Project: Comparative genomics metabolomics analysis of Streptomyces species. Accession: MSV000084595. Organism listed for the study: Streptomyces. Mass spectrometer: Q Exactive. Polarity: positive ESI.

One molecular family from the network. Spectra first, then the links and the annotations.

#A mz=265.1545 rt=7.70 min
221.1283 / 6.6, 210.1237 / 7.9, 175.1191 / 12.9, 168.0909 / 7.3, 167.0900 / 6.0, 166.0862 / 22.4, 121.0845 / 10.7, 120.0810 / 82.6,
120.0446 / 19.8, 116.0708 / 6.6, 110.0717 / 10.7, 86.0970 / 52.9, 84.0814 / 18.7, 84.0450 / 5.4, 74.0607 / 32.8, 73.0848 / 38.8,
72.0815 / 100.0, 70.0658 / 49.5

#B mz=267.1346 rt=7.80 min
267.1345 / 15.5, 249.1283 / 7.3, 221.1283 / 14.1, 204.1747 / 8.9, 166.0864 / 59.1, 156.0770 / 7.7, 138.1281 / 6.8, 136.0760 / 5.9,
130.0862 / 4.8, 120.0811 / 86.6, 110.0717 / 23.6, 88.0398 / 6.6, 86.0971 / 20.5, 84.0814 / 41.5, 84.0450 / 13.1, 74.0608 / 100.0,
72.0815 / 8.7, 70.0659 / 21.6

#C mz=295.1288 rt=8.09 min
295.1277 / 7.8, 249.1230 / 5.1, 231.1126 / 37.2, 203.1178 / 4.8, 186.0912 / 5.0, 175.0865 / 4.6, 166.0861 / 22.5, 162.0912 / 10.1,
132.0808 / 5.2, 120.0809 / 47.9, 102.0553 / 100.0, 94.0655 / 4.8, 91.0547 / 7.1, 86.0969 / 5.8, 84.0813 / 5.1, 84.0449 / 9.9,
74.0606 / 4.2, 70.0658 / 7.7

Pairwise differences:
C vs B: delta m/z 27.9942, +CO
B vs A: delta m/z 1.9801, +O -CH2

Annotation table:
B: H-Thr-Phe-OH, CC(O)C(N)C(=O)NC(Cc1ccccc1)C(=O)O or a close isomer (C13H18N2O4, [M+H]+). Likely class: Carboxylic acids and derivatives.
C: Assigned ions: 231.1126 C13H15N2O2+, 120.0809 C8H10N+, 102.0553 C4H8NO2+. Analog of H-Thr-Phe-OH (CC(O)C(N)C(=O)NC(Cc1ccccc1)C(=O)O); mass difference +27.9949, +CO. That gives C14H18N2O5 ([M+H]+). Treat the relationship as a lead only.
A: Likely formula C14H20N2O3 ([M+H]+, ion C14H21N2O3+). Likely class: Carboxylic acids and derivatives.
